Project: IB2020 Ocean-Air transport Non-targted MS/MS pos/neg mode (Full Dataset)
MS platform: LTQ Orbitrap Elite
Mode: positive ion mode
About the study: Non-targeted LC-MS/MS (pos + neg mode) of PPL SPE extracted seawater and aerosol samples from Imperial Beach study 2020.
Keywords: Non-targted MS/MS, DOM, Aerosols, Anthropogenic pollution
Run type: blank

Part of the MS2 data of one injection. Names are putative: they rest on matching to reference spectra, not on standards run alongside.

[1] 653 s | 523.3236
54.9712 7, 69.0451 17, 85.1008 7 "C6H13+", 89.0598 8, 95.0853 6 "C7H11+", 97.1009 6 "C7H13+", 101.9332 7, 106.0688 6, 113.8553 6, 124.9647 8, 133.0856 7, 134.1644 7, 211.0939 13 "C9H16NaO4+", 365.2676 23 "C22H37O4+", 381.2983 20 "C23H41O4+", 390.0076 7, 403.2807 20 "C23H40NaO4+", 407.3466 8, 412.3364 7, 432.6636 7, 463.3015 100 "C25H44NaO6+"
-> C27H48NaO8+; most likely C27H48O8 as [M+Na]+. No structure assigned. Estimated probability 0.96.
Chance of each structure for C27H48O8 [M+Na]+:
- 2,3-diacetyloxypropyl 12-acetyloxyoctadecanoate, CCCCCCC(CCCCCCCCCCC(=O)OCC(COC(C)=O)OC(C)=O)OC(C)=O: 0.28
- CCCCCCCC(CCCCCCCCCC(=O)OCC(COC(C)=O)OC(C)=O)OC(C)=O: 0.08
- 1,3-diacetyloxypropan-2-yl 10-acetyloxyoctadecanoate, CCCCCCCCC(CCCCCCCCC(=O)OC(COC(C)=O)COC(C)=O)OC(C)=O: 0.05
- 1,3-diacetyloxypropan-2-yl 9-acetyloxyoctadecanoate, CCCCCCCCCC(CCCCCCCC(=O)OC(COC(C)=O)COC(C)=O)OC(C)=O: 0.03
- none of these: 0.56

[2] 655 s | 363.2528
57.0679 9, 57.0707 20, 89.0595 9, 99.1168 3, 133.0863 4, 149.0231 100 "C8H5O3+", 167.0332 5 "C8H7O4+"
-> C22H35O4+; most likely C22H34O4 as [M+H]+. No structure assigned. Class: Benzene and substituted derivatives. Estimated probability 0.98.
Chance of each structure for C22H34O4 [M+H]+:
- Diisoheptyl phthalate, CC(C)CCCCOC(=O)c1ccccc1C(=O)OCCCCC(C)C: 0.20
- Diheptyl phthalate, CCCCCCCOC(=O)c1ccccc1C(=O)OCCCCCCC: 0.20
- bis(2,4-dimethylpentan-3-yl) benzene-1,2-dicarboxylate, CC(C)C(OC(=O)c1ccccc1C(=O)OC(C(C)C)C(C)C)C(C)C: 0.05
- none of these: 0.55

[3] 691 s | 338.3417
69.0696 15, 71.0852 11, 81.0696 16 "C6H9+", 83.0852 30 "C6H11+", 95.0852 22 "C7H11+", 97.1008 39 "C7H13+", 100.0754 14 "C5H10NO+", 109.1009 18 "C8H13+", 111.0801 12 "C7H11O+", 111.1165 25 "C8H15+", 114.0911 22 "C6H12NO+", 121.1010 16 "C9H13+", 123.1166 13 "C9H15+", 125.0959 11 "C8H13O+", 125.1322 11 "C9H17+", 128.1068 19 "C7H14NO+", 135.1167 23 "C10H15+", 139.1116 11 "C9H15O+", 142.1224 14 "C8H16NO+", 149.1323 20 "C11H17+", 156.1381 11 "C9H18NO+", 163.1479 14 "C12H19+", 177.1635 10 "C13H21+", 303.3042 44 "C22H39+", 304.3075 12, 321.3146 40 "C22H41O+", 322.3179 11, 338.3412 100 "C22H44NO+ precursor"
-> [M+H]+ of FA 22:1 amide, C22H43NO; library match, given at the level the spectrum supports.

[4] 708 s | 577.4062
59.0495 3 "C3H7O+", 71.0491 3 "C4H7O+", 109.1007 7 "C8H13+", 127.1244 3, 173.1169 5 "C9H17O3+", 195.0988 59 "C9H16NaO3+", 239.2369 4 "C16H31O+", 299.1846 11 "C16H27O5+", 321.1658 42 "C16H26NaO5+", 383.2449 7, 383.3146 33 "C23H43O4+", 405.2230 38 "C21H34NaO6+", 405.2948 12, 425.3249 5 "C25H45O5+", 447.3065 11 "C25H44NaO5+", 467.3720 17 "C28H51O5+", 489.3539 36 "C28H50NaO5+", 577.4035 100 "C32H58NaO7+ precursor"
-> C32H58NaO7+; most likely C32H58O7 as [M+Na]+. No structure assigned. Estimated probability 0.98.

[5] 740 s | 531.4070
57.0703 5, 71.0851 12 "C5H11+", 73.0280 11 "C3H5O2+", 77.0055 3 "C2H5OS+", 85.1008 11 "C6H13+", 97.1008 6 "C7H13+", 105.0001 100 "C3H5O2S+", 111.1168 3 "C8H15+", 123.0105 8 "C3H7O3S+", 345.2072 4
-> C30H58O5S, [M+H]+: CCCCCCCCCCCCOC(=O)CCSCCC(=O)OCCCCCCC(O)CCCCC or an isomer (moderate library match). Chain isomers are possible.
